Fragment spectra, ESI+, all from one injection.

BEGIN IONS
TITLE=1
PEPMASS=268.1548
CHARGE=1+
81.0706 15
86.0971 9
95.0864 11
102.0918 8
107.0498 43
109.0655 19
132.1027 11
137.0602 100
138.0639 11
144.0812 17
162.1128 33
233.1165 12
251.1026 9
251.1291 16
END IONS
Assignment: The ion is C14H22NO4+. Estimated probability 1.00. Retention 353 s.
Peaks:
  251.1291 = C14H19O4+ (loss of NH3)
  162.1128 = C7H16NO3+
  137.0602 = C8H9O2+
  109.0655 = C7H9O+
  107.0498 = C7H7O+
  95.0864 = C7H11+
  81.0706 = C6H9+

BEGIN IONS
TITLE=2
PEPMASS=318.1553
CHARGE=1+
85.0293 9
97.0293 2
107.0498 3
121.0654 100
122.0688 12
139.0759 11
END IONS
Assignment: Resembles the [M+NH4]+ spectrum of Salicin (OCc1ccccc1OC1OC(CO)C(O)C(O)C1O, m/z 304.1391); the precursor differs by +CH2. That gives C14H20O7 ([M+NH4]+). Suggests one more CH2 (methylated form or homolog). Treat the relationship as a lead only. Retention 353 s.
Peaks:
  121.0654 = C8H9O+
  107.0498 = C7H7O+
  97.0293 = C5H5O2+
  85.0293 = C4H5O2+

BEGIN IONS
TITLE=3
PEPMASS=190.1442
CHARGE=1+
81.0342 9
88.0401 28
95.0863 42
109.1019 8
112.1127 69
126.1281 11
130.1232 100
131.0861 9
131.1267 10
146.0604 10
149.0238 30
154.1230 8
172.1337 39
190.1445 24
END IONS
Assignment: Likely formula C9H19NO3 ([M+H]+, ion C9H20NO3+). Estimated probability 0.94. Retention 354 s.
Peaks:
  190.1445 = precursor
  172.1337 = C9H18NO2+ (loss of H2O)
  154.1230 = C9H16NO+ (loss of 2 H2O)
  130.1232 = C7H16NO+ (loss of C2H4O2)
  126.1281 = C8H16N+ (loss of CH2O2 + H2O)
  112.1127 = C7H14N+ (loss of C2H6O3)
  109.1019 = C8H13+ (loss of CH7NO3)
  95.0863 = C7H11+ (loss of C2H9NO3)
  88.0401 = C3H6NO2+
  81.0342 = C5H5O+
Candidates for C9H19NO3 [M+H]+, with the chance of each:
  CCCCCC(O)C(N)CC(=O)O (in silico), p=19%
  CCCCC(O)CC(N)CC(=O)O (in silico), p=3%
  something else, p=78%

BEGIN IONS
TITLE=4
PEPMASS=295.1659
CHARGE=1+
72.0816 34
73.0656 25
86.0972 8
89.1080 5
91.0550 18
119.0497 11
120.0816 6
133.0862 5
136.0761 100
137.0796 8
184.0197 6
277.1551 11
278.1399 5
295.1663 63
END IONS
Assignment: Likely formula C15H22N2O4 ([M+H]+, ion C15H23N2O4+). Estimated probability 0.96. Retention 356 s.
Peaks:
  295.1663 = precursor
  278.1399 = C15H20NO4+ (loss of NH3)
  136.0761 = C8H10NO+
  120.0816 = C8H10N+
  119.0497 = C8H7O+
  91.0550 = C7H7+
  89.1080 = C4H13N2+
  86.0972 = C5H12N+
  73.0656 = C4H9O+
  72.0816 = C4H10N+

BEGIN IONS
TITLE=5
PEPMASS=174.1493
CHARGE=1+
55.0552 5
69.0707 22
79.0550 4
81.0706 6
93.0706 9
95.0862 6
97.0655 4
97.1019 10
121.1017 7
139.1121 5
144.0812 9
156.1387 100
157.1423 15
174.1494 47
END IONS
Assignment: The ion is C9H20NO2+. Estimated probability 1.00. Retention 356 s.
Peaks:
  174.1494 = precursor
  156.1387 = C9H18NO+ (loss of H2O)
  139.1121 = C9H15O+ (loss of H2O + NH3)
  121.1017 = C9H13+ (loss of 2 H2O + NH3)
  97.1019 = C7H13+ (loss of C2H7NO2)
  97.0655 = C6H9O+ (loss of C3H11NO)
  95.0862 = C7H11+ (loss of C2H9NO2)
  93.0706 = C7H9+ (loss of C2H11NO2)
  81.0706 = C6H9+ (loss of C3H11NO2)
  69.0707 = C5H9+
  55.0552 = C4H7+

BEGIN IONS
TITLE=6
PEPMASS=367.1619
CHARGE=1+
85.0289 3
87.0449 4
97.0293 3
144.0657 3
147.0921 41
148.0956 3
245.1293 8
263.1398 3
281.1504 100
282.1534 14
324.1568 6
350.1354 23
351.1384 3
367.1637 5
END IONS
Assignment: Likely formula C16H22N4O6 ([M+H]+, ion C16H23N4O6+). Estimated probability 0.91. Retention 356 s.
Peaks:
  367.1637 = precursor
  324.1568 = C15H22N3O5+ (loss of HNCO)
  281.1504 = C14H21N2O4+ (loss of C2H2N2O2)
  245.1293 = C14H17N2O2+
  147.0921 = C9H11N2+

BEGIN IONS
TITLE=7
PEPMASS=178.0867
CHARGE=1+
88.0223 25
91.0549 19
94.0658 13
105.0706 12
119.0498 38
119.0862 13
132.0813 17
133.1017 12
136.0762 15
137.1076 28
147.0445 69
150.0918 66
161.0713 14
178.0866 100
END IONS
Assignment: The ion is C10H12NO2+. Estimated probability 0.99. Retention 357 s.
Peaks:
  178.0866 = precursor
  150.0918 = C9H12NO+ (loss of CO)
  147.0445 = C9H7O2+ (loss of CH5N)
  136.0762 = C8H10NO+ (loss of C2H2O)
  132.0813 = C9H10N+ (loss of CH2O2)
  119.0862 = C9H11+ (loss of CHNO2)
  119.0498 = C8H7O+ (loss of C2H5NO)
  105.0706 = C8H9+ (loss of C2H3NO2)
  94.0658 = C6H8N+ (loss of C4H4O2)
  91.0549 = C7H7+ (loss of C3H5NO2)

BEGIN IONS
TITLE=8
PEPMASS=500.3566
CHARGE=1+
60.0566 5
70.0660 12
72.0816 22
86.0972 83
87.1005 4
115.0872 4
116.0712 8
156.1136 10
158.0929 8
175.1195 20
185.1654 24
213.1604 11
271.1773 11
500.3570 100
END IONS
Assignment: The ion is C23H46N7O5+. Estimated probability 0.99. Retention 357 s.
Peaks:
  500.3570 = precursor
  271.1773 = C12H23N4O3+
  213.1604 = C11H21N2O2+
  185.1654 = C10H21N2O+
  175.1195 = C6H15N4O2+
  158.0929 = C6H12N3O2+
  156.1136 = C7H14N3O+
  116.0712 = C5H10NO2+
  115.0872 = C5H11N2O+
  86.0972 = C5H12N+
  72.0816 = C4H10N+
  70.0660 = C4H8N+

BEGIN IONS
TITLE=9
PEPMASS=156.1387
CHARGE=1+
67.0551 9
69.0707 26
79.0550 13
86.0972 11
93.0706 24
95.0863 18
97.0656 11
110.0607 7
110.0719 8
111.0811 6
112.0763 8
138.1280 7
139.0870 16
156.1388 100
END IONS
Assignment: The ion is C9H18NO+. Estimated probability 0.99. Retention 357 s.
Peaks:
  156.1388 = precursor
  138.1280 = C9H16N+ (loss of H2O)
  112.0763 = C6H10NO+ (loss of C3H8)
  111.0811 = C7H11O+ (loss of C2H7N)
  97.0656 = C6H9O+ (loss of C3H9N)
  95.0863 = C7H11+ (loss of C2H7NO)
  93.0706 = C7H9+ (loss of C2H9NO)
  86.0972 = C5H12N+ (loss of C4H6O)
  79.0550 = C6H7+ (loss of C3H11NO)
  69.0707 = C5H9+ (loss of C4H9NO)
  67.0551 = C5H7+ (loss of C4H11NO)

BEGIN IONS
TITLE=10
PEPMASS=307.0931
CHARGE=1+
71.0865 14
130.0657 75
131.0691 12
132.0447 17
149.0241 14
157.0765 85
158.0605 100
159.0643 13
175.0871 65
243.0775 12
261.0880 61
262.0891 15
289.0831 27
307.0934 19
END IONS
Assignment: Likely formula C14H14N2O6 ([M+H]+, ion C14H15N2O6+). Estimated probability 0.96. Retention 357 s.
Peaks:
  307.0934 = precursor
  289.0831 = C14H13N2O5+ (loss of H2O)
  261.0880 = C13H13N2O4+ (loss of CH2O2)
  243.0775 = C13H11N2O3+ (loss of CH2O2 + H2O)
  175.0871 = C10H11N2O+
  158.0605 = C10H8NO+
  157.0765 = C10H9N2+
  149.0241 = C8H5O3+
  132.0447 = C8H6NO+
  130.0657 = C9H8N+

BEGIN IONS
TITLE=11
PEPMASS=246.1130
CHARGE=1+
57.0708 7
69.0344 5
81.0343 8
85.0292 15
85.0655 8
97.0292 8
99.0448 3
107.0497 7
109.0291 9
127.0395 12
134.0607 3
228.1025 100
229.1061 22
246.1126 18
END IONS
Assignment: The ion is C14H16NO3+. Estimated probability 0.99. Retention 359 s.
Peaks:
  246.1126 = precursor
  228.1025 = C14H14NO2+ (loss of H2O)
  127.0395 = C6H7O3+
  109.0291 = C6H5O2+
  107.0497 = C7H7O+
  97.0292 = C5H5O2+
  85.0655 = C5H9O+
  85.0292 = C4H5O2+
  81.0343 = C5H5O+
  69.0344 = C4H5O+
  57.0708 = C4H9+

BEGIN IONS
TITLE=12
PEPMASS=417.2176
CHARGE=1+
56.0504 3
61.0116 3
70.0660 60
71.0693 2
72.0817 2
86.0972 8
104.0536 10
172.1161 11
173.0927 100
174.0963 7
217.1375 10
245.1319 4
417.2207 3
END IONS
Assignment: Likely formula C18H32N4O5S ([M+H]+, ion C18H33N4O5S+). Estimated probability 0.99. Retention 360 s.
Peaks:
  417.2207 = precursor
  217.1375 = C10H21N2OS+
  173.0927 = C7H13N2O3+
  172.1161 = C9H18NS+
  104.0536 = C4H10NS+
  86.0972 = C5H12N+
  70.0660 = C4H8N+
Candidates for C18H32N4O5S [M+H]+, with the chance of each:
  CSCCC(N)C(=O)NC(CC(C)C)C(=O)N1CCCC1C(=O)NCC(=O)O (in silico), p=9%
  CCC(C)C(NC(=O)C(N)CCSC)C(=O)N1CCCC1C(=O)NCC(=O)O (in silico), p=5%
  something else, p=86%

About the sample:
Organism: Cyrtopodium glutiniferum
Mass spectrometer: Q Exactive Plus
Preparation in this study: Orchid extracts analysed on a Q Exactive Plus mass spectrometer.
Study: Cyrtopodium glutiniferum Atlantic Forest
